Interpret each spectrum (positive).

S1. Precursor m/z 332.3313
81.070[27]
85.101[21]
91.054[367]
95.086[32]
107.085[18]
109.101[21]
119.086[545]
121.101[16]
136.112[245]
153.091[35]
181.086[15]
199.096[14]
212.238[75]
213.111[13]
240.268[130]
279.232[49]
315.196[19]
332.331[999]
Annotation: The ion is C23H42N+. Estimated probability 1.00. Observed at 10.3 min.
Peaks:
- m/z 81.070 C6H9+
- m/z 91.054 C7H7+
- m/z 95.086 C7H11+
- m/z 119.086 C9H11+
- m/z 136.112 C9H14N+
- m/z 212.238 C14H30N+
- m/z 240.268 C16H34N+
- m/z 332.331 precursor

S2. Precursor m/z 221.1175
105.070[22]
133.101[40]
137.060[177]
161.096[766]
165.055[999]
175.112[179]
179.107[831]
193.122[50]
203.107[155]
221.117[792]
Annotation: The ion is C13H17O3+. Estimated probability 1.00. Observed at 10.4 min.
Peaks:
- m/z 137.060 C8H9O2+
- m/z 161.096 C11H13O+
- m/z 165.055 C9H9O3+
- m/z 175.112 C12H15O+
- m/z 179.107 C11H15O2+
- m/z 193.122 C12H17O2+
- m/z 203.107 C13H15O2+
- m/z 221.117 precursor

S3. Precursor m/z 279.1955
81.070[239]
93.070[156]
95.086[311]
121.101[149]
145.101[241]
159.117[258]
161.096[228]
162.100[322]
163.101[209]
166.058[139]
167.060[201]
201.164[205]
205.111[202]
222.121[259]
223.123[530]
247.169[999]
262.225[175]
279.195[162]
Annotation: The ion is C17H27O3+. Estimated probability 1.00. Observed at 10.4 min.
Peaks:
- m/z 81.070 C6H9+
- m/z 93.070 C7H9+
- m/z 95.086 C7H11+
- m/z 121.101 C9H13+
- m/z 145.101 C11H13+
- m/z 159.117 C12H15+
- m/z 161.096 C11H13O+
- m/z 201.164 C15H21+
- m/z 247.169 C16H23O2+
- m/z 279.195 precursor

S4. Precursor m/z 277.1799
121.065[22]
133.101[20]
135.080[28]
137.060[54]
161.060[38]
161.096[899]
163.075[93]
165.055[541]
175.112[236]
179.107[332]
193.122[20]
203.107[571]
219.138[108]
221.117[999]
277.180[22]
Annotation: The ion is C17H25O3+. Estimated probability 1.00. Observed at 10.4 min.
Peaks:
- m/z 137.060 C8H9O2+
- m/z 161.096 C11H13O+
- m/z 163.075 C10H11O2+
- m/z 165.055 C9H9O3+
- m/z 175.112 C12H15O+
- m/z 179.107 C11H15O2+
- m/z 203.107 C13H15O2+
- m/z 219.138 C14H19O2+
- m/z 221.117 C13H17O3+
- m/z 277.180 precursor

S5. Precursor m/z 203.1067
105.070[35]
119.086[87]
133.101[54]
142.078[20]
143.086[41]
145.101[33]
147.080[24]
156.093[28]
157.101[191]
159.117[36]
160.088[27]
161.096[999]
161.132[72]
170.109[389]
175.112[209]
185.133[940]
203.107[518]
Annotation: The ion is C13H15O2+. Estimated probability 0.98. Observed at 10.4 min.
Peaks:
- m/z 119.086 C9H11+
- m/z 133.101 C10H13+
- m/z 143.086 C11H11+
- m/z 157.101 C12H13+
- m/z 161.096 C11H13O+
- m/z 175.112 C12H15O+
- m/z 203.107 precursor

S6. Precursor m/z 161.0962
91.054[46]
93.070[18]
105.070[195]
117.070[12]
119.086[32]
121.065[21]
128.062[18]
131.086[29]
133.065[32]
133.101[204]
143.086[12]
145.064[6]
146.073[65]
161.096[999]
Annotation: The ion is C11H13O+. Estimated probability 1.00. Observed at 10.4 min.
Peaks:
- m/z 91.054 C7H7+
- m/z 93.070 C7H9+
- m/z 105.070 C8H9+
- m/z 117.070 C9H9+
- m/z 119.086 C9H11+
- m/z 121.065 C8H9O+
- m/z 131.086 C10H11+
- m/z 133.065 C9H9O+
- m/z 133.101 C10H13+
- m/z 143.086 C11H11+
- m/z 146.073 C10H10O+•
- m/z 161.096 precursor

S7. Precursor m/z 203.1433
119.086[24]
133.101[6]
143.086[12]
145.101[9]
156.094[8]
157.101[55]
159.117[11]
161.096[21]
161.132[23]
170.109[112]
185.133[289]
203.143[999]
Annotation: The ion is C14H19O+. Estimated probability 1.00. Observed at 10.4 min.
Peaks:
- m/z 119.086 C9H11+
- m/z 143.086 C11H11+
- m/z 157.101 C12H13+
- m/z 161.096 C11H13O+
- m/z 161.132 C12H17+
- m/z 170.109 C13H14+•
- m/z 185.133 C14H17+
- m/z 203.143 precursor

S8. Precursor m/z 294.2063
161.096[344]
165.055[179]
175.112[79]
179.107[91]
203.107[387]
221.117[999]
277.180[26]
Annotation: The ion is C17H28NO3+. Likely class: Benzene and substituted derivatives. Estimated probability 1.00. Observed at 10.4 min.
Peaks:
- m/z 161.096 C11H13O+
- m/z 165.055 C9H9O3+
- m/z 175.112 C12H15O+
- m/z 179.107 C11H15O2+
- m/z 221.117 C13H17O3+

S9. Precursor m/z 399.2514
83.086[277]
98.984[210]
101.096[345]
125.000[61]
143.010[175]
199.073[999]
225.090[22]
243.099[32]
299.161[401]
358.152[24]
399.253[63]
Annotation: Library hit: Tri(butoxyethyl)phosphate; C18H39O7P; [M+H]+; CCCCOCCOP(=O)(OCCOCCCC)OCCOCCCC. Regioisomers cannot be ruled out by MS2. Compound class: Organic acids and derivatives > Organic phosphoric acids and derivatives. Observed at 10.4 min.
Peaks:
- m/z 83.086 C6H11+
- m/z 98.984 H4O4P+
- m/z 101.096 C6H13O+ from *CCOCCCC
- m/z 125.000 C2H6O4P+
- m/z 143.010 C2H8O5P+
- m/z 199.073 C6H16O5P+
- m/z 243.099 C8H20O6P+
- m/z 299.161 C12H28O6P+ from *OP(=O)(OCCOCCCC)OCCOCCCC
- m/z 399.253 precursor

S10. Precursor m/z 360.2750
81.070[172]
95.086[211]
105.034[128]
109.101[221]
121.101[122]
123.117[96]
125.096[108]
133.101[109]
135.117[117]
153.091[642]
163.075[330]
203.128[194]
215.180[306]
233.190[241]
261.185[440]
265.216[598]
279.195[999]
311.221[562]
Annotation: The ion is C19H38NO5+. Estimated probability 1.00. Observed at 10.5 min.
Peaks:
- m/z 81.070 C6H9+
- m/z 95.086 C7H11+
- m/z 105.034 C7H5O+
- m/z 109.101 C8H13+
- m/z 121.101 C9H13+
- m/z 123.117 C9H15+
- m/z 125.096 C8H13O+
- m/z 133.101 C10H13+
- m/z 135.117 C10H15+
- m/z 153.091 C9H13O2+
- m/z 163.075 C10H11O2+
- m/z 203.128 C10H19O4+
- m/z 215.180 C16H23+
- m/z 233.190 C16H25O+
- m/z 261.185 C17H25O2+
- m/z 265.216 C17H29O2+
- m/z 279.195 C17H27O3+
- m/z 311.221 C18H31O4+

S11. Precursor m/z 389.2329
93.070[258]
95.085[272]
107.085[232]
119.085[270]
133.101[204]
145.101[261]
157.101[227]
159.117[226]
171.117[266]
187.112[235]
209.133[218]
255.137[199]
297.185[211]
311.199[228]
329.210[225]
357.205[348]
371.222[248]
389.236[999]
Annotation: No confident match or formula. Observed at 10.5 min.

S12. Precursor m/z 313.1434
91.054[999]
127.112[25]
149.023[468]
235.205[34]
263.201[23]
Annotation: [M+H]+ of C19H20O4: Benzyl butyl phthalate, CCCCOC(=O)c1ccccc1C(=O)OCc1ccccc1, or an isomer much like it. Likely class: Benzene and substituted derivatives. Estimated probability 0.94. Observed at 10.5 min.
Peaks:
- m/z 91.054 C7H7+
- m/z 149.023 C8H5O3+
Structure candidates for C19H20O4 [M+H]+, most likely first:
- Benzyl butyl phthalate, CCCCOC(=O)c1ccccc1C(=O)OCc1ccccc1 94%
- other 6%

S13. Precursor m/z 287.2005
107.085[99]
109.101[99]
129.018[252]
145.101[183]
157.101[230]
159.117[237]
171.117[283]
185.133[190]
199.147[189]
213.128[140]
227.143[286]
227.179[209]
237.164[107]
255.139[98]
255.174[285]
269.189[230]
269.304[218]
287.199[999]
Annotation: The ion is C19H27O2+. Estimated probability 1.00. Observed at 10.5 min.
Peaks:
- m/z 107.085 C8H11+
- m/z 109.101 C8H13+
- m/z 145.101 C11H13+
- m/z 157.101 C12H13+
- m/z 159.117 C12H15+
- m/z 171.117 C13H15+
- m/z 185.133 C14H17+
- m/z 199.147 C15H19+
- m/z 213.128 C15H17O+
- m/z 227.143 C16H19O+
- m/z 227.179 C17H23+
- m/z 237.164 C18H21+
- m/z 255.174 C18H23O+
- m/z 269.189 C19H25O+
- m/z 287.199 precursor

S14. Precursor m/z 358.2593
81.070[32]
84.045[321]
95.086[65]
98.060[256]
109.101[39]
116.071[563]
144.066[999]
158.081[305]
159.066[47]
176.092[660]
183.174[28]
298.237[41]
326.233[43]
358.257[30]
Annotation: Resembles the [M+H]+ spectrum of aminoadipic-acid-C12:0 (CCCCCCCCCCCC(=O)NC(CCCC(=O)O)C(=O)O, m/z 344.2431); the precursor differs by +CH2. Ion C19H36NO5+, neutral C19H35NO5. Probably one more CH2 (methylated form or homolog); the site is not known. Observed at 10.6 min.
Peaks:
- m/z 81.070 C6H9+
- m/z 84.045 C4H6NO+
- m/z 95.086 C7H11+
- m/z 98.060 C5H8NO+
- m/z 109.101 C8H13+
- m/z 116.071 C5H10NO2+
- m/z 144.066 C6H10NO3+
- m/z 158.081 C7H12NO3+
- m/z 159.066 C7H11O4+
- m/z 176.092 C7H14NO4+
- m/z 183.174 C12H23O+
- m/z 298.237 C17H32NO3+
- m/z 326.233 C18H32NO4+
- m/z 358.257 precursor

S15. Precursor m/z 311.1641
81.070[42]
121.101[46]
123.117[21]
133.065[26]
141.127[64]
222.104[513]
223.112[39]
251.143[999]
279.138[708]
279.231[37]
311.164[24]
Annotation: The ion is C20H23O3+. Estimated probability 0.99. Observed at 10.6 min.
Peaks:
- m/z 81.070 C6H9+
- m/z 121.101 C9H13+
- m/z 141.127 C9H17O+
- m/z 222.104 C16H14O+•
- m/z 251.143 C18H19O+
- m/z 279.138 C19H19O2+
- m/z 311.164 precursor

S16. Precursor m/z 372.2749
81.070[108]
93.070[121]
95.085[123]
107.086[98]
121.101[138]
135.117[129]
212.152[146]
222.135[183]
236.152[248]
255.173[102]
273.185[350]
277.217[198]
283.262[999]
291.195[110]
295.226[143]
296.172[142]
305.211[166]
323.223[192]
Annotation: Likely formula C20H34O5 ([M+NH4]+, ion C20H38NO5+). Estimated probability 0.94. Observed at 10.6 min.
Peaks:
- m/z 81.070 C6H9+
- m/z 93.070 C7H9+
- m/z 95.085 C7H11+
- m/z 107.086 C8H11+
- m/z 121.101 C9H13+
- m/z 135.117 C10H15+
- m/z 255.173 C18H23O+
- m/z 273.185 C18H25O2+
- m/z 277.217 C18H29O2+
- m/z 283.262 C18H35O2+
- m/z 291.195 C18H27O3+
- m/z 295.226 C18H31O3+
- m/z 305.211 C19H29O3+
- m/z 323.223 C19H31O4+

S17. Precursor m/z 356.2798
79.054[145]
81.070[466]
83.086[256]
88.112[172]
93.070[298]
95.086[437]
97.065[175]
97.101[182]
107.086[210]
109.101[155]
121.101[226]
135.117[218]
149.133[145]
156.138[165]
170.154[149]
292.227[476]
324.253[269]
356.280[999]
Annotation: The ion is C20H38NO4+. Estimated probability 1.00. Observed at 10.6 min.
Peaks:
- m/z 79.054 C6H7+
- m/z 81.070 C6H9+
- m/z 83.086 C6H11+
- m/z 88.112 C5H14N+
- m/z 93.070 C7H9+
- m/z 95.086 C7H11+
- m/z 97.065 C6H9O+
- m/z 97.101 C7H13+
- m/z 107.086 C8H11+
- m/z 109.101 C8H13+
- m/z 121.101 C9H13+
- m/z 135.117 C10H15+
- m/z 149.133 C11H17+
- m/z 156.138 C9H18NO+
- m/z 170.154 C10H20NO+
- m/z 292.227 C18H30NO2+
- m/z 324.253 C19H34NO3+
- m/z 356.280 precursor

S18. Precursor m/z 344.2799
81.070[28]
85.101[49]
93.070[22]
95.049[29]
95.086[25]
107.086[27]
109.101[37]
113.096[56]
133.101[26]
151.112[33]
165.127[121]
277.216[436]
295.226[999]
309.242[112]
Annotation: The ion is C19H38NO4+. Likely class: Fatty Acyls. Estimated probability 1.00. Observed at 10.6 min.
Peaks:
- m/z 85.101 C6H13+
- m/z 113.096 C7H13O+
- m/z 165.127 C11H17O+
- m/z 277.216 C18H29O2+
- m/z 295.226 C18H31O3+
- m/z 309.242 C19H33O3+

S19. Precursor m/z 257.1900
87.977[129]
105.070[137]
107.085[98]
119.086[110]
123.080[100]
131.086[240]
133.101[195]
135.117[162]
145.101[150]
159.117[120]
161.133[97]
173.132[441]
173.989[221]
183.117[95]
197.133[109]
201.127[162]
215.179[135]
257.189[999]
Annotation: The ion is C18H25O+. Estimated probability 1.00. Observed at 10.7 min.
Peaks:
- m/z 105.070 C8H9+
- m/z 107.085 C8H11+
- m/z 119.086 C9H11+
- m/z 123.080 C8H11O+
- m/z 131.086 C10H11+
- m/z 133.101 C10H13+
- m/z 135.117 C10H15+
- m/z 145.101 C11H13+
- m/z 159.117 C12H15+
- m/z 161.133 C12H17+
- m/z 173.132 C13H17+
- m/z 183.117 C14H15+
- m/z 197.133 C15H17+
- m/z 201.127 C14H17O+
- m/z 215.179 C16H23+
- m/z 257.189 precursor

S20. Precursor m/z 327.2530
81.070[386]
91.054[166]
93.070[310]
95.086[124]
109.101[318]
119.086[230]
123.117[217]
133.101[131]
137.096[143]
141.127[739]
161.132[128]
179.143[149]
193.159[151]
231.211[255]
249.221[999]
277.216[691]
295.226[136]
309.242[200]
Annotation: Likely formula C19H34O4 ([M+H]+, ion C19H35O4+). Estimated probability 0.99. Observed at 10.7 min.
Peaks:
- m/z 81.070 C6H9+
- m/z 91.054 C7H7+
- m/z 93.070 C7H9+
- m/z 95.086 C7H11+
- m/z 109.101 C8H13+
- m/z 119.086 C9H11+
- m/z 123.117 C9H15+
- m/z 133.101 C10H13+
- m/z 137.096 C9H13O+
- m/z 141.127 C9H17O+
- m/z 161.132 C12H17+
- m/z 179.143 C12H19O+
- m/z 193.159 C13H21O+
- m/z 231.211 C17H27+
- m/z 249.221 C17H29O+
- m/z 277.216 C18H29O2+
- m/z 295.226 C18H31O3+
- m/z 309.242 C19H33O3+

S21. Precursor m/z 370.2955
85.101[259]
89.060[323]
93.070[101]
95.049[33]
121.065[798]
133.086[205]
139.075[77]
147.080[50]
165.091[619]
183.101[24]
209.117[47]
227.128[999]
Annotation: Likely formula C21H36O4 ([M+NH4]+, ion C21H40NO4+). Likely class: Phenol ethers. Estimated probability 0.99. Observed at 10.7 min.
Peaks:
- m/z 85.101 C6H13+
- m/z 93.070 C7H9+
- m/z 121.065 C8H9O+
- m/z 139.075 C8H11O2+
- m/z 147.080 C10H11O+
- m/z 165.091 C10H13O2+
- m/z 227.128 C12H19O4+
Structure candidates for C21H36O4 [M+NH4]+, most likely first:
- CCCCCCC(C)(C)c1ccc(OCCOCCOCCO)cc1 29%
- other 71%

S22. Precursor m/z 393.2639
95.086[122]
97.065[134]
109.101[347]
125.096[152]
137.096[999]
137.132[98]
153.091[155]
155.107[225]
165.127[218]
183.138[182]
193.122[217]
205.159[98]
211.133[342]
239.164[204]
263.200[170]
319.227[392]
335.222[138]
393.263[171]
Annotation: The ion is C23H37O5+. Estimated probability 1.00. Observed at 10.7 min.
Peaks:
- m/z 95.086 C7H11+
- m/z 97.065 C6H9O+
- m/z 109.101 C8H13+
- m/z 125.096 C8H13O+
- m/z 137.096 C9H13O+
- m/z 137.132 C10H17+
- m/z 153.091 C9H13O2+
- m/z 155.107 C9H15O2+
- m/z 165.127 C11H17O+
- m/z 183.138 C11H19O2+
- m/z 193.122 C12H17O2+
- m/z 205.159 C14H21O+
- m/z 211.133 C12H19O3+
- m/z 239.164 C14H23O3+
- m/z 263.200 C17H27O2+
- m/z 319.227 C20H31O3+
- m/z 335.222 C20H31O4+
- m/z 393.263 precursor

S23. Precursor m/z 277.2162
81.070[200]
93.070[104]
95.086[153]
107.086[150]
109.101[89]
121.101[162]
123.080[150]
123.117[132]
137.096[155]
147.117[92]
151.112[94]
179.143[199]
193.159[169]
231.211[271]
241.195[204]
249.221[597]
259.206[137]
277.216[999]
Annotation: The ion is C18H29O2+. Estimated probability 1.00. Observed at 10.8 min.
Peaks:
- m/z 81.070 C6H9+
- m/z 93.070 C7H9+
- m/z 95.086 C7H11+
- m/z 107.086 C8H11+
- m/z 109.101 C8H13+
- m/z 121.101 C9H13+
- m/z 123.080 C8H11O+
- m/z 123.117 C9H15+
- m/z 137.096 C9H13O+
- m/z 147.117 C11H15+
- m/z 151.112 C10H15O+
- m/z 179.143 C12H19O+
- m/z 193.159 C13H21O+
- m/z 231.211 C17H27+
- m/z 241.195 C18H25+
- m/z 249.221 C17H29O+
- m/z 259.206 C18H27O+
- m/z 277.216 precursor

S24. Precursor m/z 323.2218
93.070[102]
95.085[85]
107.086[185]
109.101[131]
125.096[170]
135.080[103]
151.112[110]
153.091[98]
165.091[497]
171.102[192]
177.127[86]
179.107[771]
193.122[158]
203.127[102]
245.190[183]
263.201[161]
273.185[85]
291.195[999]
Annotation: The ion is C19H31O4+. Estimated probability 1.00. Observed at 10.8 min.
Peaks:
- m/z 93.070 C7H9+
- m/z 95.085 C7H11+
- m/z 107.086 C8H11+
- m/z 109.101 C8H13+
- m/z 125.096 C8H13O+
- m/z 135.080 C9H11O+
- m/z 151.112 C10H15O+
- m/z 153.091 C9H13O2+
- m/z 165.091 C10H13O2+
- m/z 171.102 C9H15O3+
- m/z 177.127 C12H17O+
- m/z 179.107 C11H15O2+
- m/z 193.122 C12H17O2+
- m/z 203.127 C10H19O4+
- m/z 245.190 C17H25O+
- m/z 263.201 C17H27O2+
- m/z 273.185 C18H25O2+
- m/z 291.195 C18H27O3+

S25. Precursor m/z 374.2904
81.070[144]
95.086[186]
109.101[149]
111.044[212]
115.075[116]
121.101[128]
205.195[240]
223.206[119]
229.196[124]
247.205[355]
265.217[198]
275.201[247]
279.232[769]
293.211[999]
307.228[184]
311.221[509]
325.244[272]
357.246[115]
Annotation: Likely formula C20H36O5 ([M+NH4]+, ion C20H40NO5+). Estimated probability 0.94. Observed at 10.8 min.
Peaks:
- m/z 81.070 C6H9+
- m/z 95.086 C7H11+
- m/z 109.101 C8H13+
- m/z 111.044 C6H7O2+
- m/z 115.075 C6H11O2+
- m/z 121.101 C9H13+
- m/z 205.195 C15H25+
- m/z 223.206 C15H27O+
- m/z 229.196 C17H25+
- m/z 247.205 C17H27O+
- m/z 265.217 C17H29O2+
- m/z 275.201 C18H27O2+
- m/z 279.232 C18H31O2+
- m/z 293.211 C18H29O3+
- m/z 307.228 C19H31O3+
- m/z 311.221 C18H31O4+

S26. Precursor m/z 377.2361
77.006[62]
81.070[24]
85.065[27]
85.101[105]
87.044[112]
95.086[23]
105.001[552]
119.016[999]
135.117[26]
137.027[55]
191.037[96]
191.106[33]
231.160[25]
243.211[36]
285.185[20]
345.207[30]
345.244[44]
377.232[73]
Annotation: Likely formula C19H36O5S ([M+H]+, ion C19H37O5S+). Likely class: Carboxylic acids and derivatives. Estimated probability 0.90. Observed at 10.8 min.
Peaks:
- m/z 77.006 C2H5OS+
- m/z 85.101 C6H13+
- m/z 87.044 C4H7O2+
- m/z 105.001 C3H5O2S+
- m/z 119.016 C4H7O2S+
- m/z 137.027 C4H9O3S+
- m/z 191.037 C7H11O4S+
- m/z 377.232 precursor

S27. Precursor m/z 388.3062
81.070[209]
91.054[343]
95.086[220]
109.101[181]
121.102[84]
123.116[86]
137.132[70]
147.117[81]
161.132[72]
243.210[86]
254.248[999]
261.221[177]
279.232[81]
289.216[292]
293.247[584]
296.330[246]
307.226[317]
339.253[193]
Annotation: The ion is C21H42NO5+. Estimated probability 0.99. Observed at 10.8 min.
Peaks:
- m/z 81.070 C6H9+
- m/z 91.054 C7H7+
- m/z 95.086 C7H11+
- m/z 109.101 C8H13+
- m/z 121.102 C9H13+
- m/z 123.116 C9H15+
- m/z 137.132 C10H17+
- m/z 147.117 C11H15+
- m/z 161.132 C12H17+
- m/z 243.210 C18H27+
- m/z 254.248 C16H32NO+
- m/z 261.221 C18H29O+
- m/z 279.232 C18H31O2+
- m/z 289.216 C19H29O2+
- m/z 293.247 C19H33O2+
- m/z 307.226 C19H31O3+
- m/z 339.253 C20H35O4+

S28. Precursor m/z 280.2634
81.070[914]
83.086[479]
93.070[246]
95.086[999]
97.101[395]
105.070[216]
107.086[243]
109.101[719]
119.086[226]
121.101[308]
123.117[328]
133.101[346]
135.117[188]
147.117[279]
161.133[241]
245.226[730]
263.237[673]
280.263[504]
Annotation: The ion is C18H34NO+. Likely class: Fatty Acyls. Estimated probability 0.99. Observed at 10.8 min.
Peaks:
- m/z 81.070 C6H9+
- m/z 83.086 C6H11+
- m/z 93.070 C7H9+
- m/z 95.086 C7H11+
- m/z 97.101 C7H13+
- m/z 105.070 C8H9+
- m/z 107.086 C8H11+
- m/z 109.101 C8H13+
- m/z 119.086 C9H11+
- m/z 121.101 C9H13+
- m/z 123.117 C9H15+
- m/z 133.101 C10H13+
- m/z 135.117 C10H15+
- m/z 147.117 C11H15+
- m/z 245.226 C18H29+
- m/z 263.237 C18H31O+
- m/z 280.263 precursor

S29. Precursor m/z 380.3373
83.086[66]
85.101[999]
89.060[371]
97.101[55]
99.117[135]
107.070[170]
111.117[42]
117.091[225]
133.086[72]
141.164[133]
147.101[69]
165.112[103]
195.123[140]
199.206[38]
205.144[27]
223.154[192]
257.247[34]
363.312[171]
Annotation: Likely formula C20H42O5 ([M+NH4]+, ion C20H46NO5+). Likely class: Organooxygen compounds. Estimated probability 0.98. Observed at 10.9 min.
Peaks:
- m/z 83.086 C6H11+
- m/z 85.101 C6H13+
- m/z 97.101 C7H13+
- m/z 99.117 C7H15+
- m/z 107.070 C4H11O3+
- m/z 111.117 C8H15+
- m/z 117.091 C6H13O2+
- m/z 141.164 C10H21+
- m/z 147.101 C7H15O3+
- m/z 165.112 C7H17O4+
- m/z 195.123 C8H19O5+
- m/z 223.154 C10H23O5+
- m/z 363.312 C20H43O5+

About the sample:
Source given for the study: environmental samples
Acquired on: Q Exactive
Extract: solid phase extraction (PPL), methanol
Method: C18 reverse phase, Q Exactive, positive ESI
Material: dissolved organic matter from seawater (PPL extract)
Data set: Lab ETNP 2017 and 2018
Accession: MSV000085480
